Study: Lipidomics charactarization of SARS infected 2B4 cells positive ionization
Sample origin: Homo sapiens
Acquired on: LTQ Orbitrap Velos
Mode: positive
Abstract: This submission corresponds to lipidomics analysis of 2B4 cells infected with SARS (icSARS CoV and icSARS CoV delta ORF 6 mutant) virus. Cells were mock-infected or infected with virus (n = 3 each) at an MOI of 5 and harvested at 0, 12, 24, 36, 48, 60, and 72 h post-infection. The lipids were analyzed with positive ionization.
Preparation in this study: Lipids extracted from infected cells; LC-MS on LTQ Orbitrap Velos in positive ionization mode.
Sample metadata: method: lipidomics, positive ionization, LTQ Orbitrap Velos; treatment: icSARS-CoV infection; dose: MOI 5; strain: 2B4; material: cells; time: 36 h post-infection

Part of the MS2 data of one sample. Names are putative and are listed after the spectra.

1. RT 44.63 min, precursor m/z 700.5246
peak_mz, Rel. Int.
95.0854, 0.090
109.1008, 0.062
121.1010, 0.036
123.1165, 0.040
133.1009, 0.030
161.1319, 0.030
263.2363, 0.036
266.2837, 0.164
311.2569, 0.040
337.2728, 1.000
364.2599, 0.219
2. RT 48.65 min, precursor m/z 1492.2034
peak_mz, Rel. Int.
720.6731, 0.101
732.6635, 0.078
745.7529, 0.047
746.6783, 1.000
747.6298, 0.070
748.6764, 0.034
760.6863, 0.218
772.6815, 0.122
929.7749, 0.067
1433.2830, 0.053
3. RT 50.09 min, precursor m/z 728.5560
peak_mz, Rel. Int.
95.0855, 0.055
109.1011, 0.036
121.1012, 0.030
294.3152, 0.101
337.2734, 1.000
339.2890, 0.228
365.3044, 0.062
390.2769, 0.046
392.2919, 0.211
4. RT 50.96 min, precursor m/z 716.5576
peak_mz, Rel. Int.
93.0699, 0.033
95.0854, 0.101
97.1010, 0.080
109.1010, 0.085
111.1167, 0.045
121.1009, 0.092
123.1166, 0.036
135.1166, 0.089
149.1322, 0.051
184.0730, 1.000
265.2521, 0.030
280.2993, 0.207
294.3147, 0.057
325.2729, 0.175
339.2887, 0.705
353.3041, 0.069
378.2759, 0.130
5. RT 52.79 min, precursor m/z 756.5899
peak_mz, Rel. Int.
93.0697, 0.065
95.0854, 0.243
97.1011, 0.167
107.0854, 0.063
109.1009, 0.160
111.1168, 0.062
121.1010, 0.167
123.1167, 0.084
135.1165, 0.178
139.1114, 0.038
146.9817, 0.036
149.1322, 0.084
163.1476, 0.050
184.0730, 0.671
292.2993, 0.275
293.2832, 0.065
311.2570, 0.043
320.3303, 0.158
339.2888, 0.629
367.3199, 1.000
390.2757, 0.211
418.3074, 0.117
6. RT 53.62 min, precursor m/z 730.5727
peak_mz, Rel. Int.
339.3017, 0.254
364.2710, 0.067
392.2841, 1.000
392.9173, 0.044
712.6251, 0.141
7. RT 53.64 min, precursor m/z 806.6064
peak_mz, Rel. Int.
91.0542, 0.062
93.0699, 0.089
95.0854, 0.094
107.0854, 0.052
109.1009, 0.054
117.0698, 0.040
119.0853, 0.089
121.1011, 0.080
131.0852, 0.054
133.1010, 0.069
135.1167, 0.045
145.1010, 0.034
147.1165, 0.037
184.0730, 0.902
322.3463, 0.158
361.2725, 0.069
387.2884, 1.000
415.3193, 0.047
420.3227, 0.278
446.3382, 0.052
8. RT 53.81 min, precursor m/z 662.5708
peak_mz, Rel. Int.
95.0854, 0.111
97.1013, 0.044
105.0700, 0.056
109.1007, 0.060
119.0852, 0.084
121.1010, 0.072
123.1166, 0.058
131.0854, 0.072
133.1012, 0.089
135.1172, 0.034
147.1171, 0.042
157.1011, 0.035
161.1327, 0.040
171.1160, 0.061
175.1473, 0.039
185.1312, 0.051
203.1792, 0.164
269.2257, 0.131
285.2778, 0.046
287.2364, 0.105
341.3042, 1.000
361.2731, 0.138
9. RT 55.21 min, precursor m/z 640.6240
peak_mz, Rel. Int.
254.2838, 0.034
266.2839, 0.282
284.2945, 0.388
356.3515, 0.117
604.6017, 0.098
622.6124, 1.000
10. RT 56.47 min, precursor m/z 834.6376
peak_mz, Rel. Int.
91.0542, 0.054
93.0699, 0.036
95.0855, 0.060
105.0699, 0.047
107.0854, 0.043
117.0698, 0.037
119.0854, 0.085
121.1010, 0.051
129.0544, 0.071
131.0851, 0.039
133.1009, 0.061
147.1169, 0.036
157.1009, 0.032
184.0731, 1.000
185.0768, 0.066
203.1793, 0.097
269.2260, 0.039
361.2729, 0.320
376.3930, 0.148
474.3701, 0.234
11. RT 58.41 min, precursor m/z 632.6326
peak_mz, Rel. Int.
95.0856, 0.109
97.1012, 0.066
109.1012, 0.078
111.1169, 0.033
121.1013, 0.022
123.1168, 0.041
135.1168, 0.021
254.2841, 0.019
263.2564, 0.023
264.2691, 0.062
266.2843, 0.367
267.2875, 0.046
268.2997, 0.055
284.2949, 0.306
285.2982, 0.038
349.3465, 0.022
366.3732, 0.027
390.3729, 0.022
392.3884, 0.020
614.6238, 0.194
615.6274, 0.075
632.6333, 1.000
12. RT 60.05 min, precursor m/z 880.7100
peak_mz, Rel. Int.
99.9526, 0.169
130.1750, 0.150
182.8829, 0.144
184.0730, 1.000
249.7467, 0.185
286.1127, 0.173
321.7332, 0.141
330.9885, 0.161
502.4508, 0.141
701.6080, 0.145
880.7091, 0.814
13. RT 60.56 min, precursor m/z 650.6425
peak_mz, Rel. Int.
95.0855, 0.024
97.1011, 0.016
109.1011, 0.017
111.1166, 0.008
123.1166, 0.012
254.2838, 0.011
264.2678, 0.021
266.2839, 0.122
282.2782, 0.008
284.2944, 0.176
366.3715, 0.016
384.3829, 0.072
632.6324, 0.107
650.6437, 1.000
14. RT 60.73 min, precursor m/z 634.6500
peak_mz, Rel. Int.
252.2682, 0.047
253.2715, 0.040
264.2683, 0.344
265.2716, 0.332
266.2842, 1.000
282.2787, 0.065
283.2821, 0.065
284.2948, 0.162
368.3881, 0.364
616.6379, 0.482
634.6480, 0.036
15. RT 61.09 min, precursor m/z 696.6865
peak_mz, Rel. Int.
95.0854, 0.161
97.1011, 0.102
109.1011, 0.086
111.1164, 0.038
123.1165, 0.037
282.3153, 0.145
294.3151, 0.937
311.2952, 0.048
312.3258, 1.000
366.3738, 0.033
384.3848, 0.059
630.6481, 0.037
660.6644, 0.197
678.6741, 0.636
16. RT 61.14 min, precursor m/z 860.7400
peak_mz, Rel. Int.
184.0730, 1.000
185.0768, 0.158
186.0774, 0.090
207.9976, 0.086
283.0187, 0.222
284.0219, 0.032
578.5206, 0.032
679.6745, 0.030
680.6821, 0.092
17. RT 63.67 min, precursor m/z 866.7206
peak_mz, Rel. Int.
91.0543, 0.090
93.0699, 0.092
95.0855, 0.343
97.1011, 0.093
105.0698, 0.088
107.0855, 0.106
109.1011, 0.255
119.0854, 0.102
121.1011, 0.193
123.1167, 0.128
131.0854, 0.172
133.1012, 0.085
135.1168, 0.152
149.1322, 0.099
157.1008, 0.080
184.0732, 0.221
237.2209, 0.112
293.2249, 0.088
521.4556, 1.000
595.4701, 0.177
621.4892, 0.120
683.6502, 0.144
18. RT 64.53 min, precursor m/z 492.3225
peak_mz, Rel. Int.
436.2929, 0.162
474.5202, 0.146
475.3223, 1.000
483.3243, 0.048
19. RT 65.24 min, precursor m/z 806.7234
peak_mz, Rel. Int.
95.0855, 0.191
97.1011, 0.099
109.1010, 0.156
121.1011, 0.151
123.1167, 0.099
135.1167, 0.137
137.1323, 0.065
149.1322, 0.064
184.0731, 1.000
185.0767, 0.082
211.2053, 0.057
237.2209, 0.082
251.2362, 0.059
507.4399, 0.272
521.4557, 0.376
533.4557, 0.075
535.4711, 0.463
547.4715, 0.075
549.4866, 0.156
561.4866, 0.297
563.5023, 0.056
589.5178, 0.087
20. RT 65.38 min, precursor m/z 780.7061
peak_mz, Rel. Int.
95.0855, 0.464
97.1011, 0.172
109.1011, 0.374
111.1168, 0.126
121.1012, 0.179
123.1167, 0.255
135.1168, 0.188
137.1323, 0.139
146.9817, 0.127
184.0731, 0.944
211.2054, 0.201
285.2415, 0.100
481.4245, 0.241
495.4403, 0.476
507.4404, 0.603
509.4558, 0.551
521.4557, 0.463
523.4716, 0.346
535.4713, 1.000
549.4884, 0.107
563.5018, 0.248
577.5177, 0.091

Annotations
1 (700.5246): [M+H]+ of PE O-34:3, C39H74NO7P; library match, given at the level the spectrum supports. Sum composition; the individual chains are not resolved. (ether phosphatidylethanolamine)
2 (1492.2034): Unknown.
3 (728.5560): Composition C41H79NO7P+; not identified further. Class: Glycerophospholipids.
4 (716.5576): Fragments: 339.2887 C21H39O3+, 325.2729 C20H37O3+, 280.2993 C19H38N+, 184.0730 C5H15NO4P+. ether phosphatidylcholine; PC O-32:2; C40H78NO7P; [M+H]+. Only the total of carbons and double bonds is known.
5 (756.5899): Composition C43H83NO7P+; not identified further.
6 (730.5727): Composition C41H81NO7P+; not identified further. Class: Glycerophospholipids.
7 (806.6064): Peaks explained: 420.3227 C22H47NO4P+, 387.2884 C25H39O3+, 322.3463 C22H44N+, 184.0730 C5H15NO4P+. Composition C47H85NO7P+; not identified further. Class: Glycerophospholipids.
8 (662.5708): Peaks explained: 341.3042 C21H41O3+, 203.1792 C15H23+. C41H72O5, seen as [M+NH4]+: DG 18:0_20:4. Compound class: diacylglycerol.
9 (640.6240): Peaks explained: 622.6124 C40H80NO3+, 284.2945 C18H38NO+, 266.2839 C18H36N+. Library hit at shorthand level: Cer 40:0;O3 | C40H81NO4 | [M+H]+. Belongs to ceramide.
10 (834.6376): Composition C49H89NO7P+; not identified further. Class: Glycerophospholipids.
11 (632.6326): Composition C42H82NO2+; not identified further.
12 (880.7100): ether phosphatidylcholine; PC O-44:4; C52H98NO7P; [M+H]+. Sum composition; the individual chains are not resolved.
13 (650.6425): Peaks explained: 632.6324 C42H82NO2+, 284.2944 C18H38NO+, 266.2839 C18H36N+. Composition C42H84NO3+; not identified further. Class: Sphingolipids.
14 (634.6500): Composition C42H84NO2+; not identified further.
15 (696.6865): Peaks explained: 312.3258 C20H42NO+, 294.3151 C20H40N+. C44H90NO4+; most likely C44H89NO4 as [M+H]+. No structure assigned. Class: Sphingolipids.
16 (860.7400): [M+H]+ of PC O-42:0, C50H102NO7P (rule-based lipid annotation).
17 (866.7206): triacylglycerol; TG 52:7; C55H92O6; [M+NH4]+.
18 (492.3225): Composition C28H47NO4P+; not identified further. Another ion of the same compound would help confirm this.
19 (806.7234): Fragments: 561.4866 C36H65O4+, 535.4711 C34H63O4+, 521.4557 C33H61O4+, 507.4399 C32H59O4+, 109.1010 C8H13+, 95.0855 C7H11+. [M+NH4]+ of TG 47:2, C50H92O6 (rule-based lipid annotation).
20 (780.7061): Fragments: 535.4713 C34H63O4+, 509.4558 C32H61O4+, 507.4404 C32H59O4+, 495.4403 C31H59O4+. Lipid: TG 45:1 (C48H90O6, [M+NH4]+).
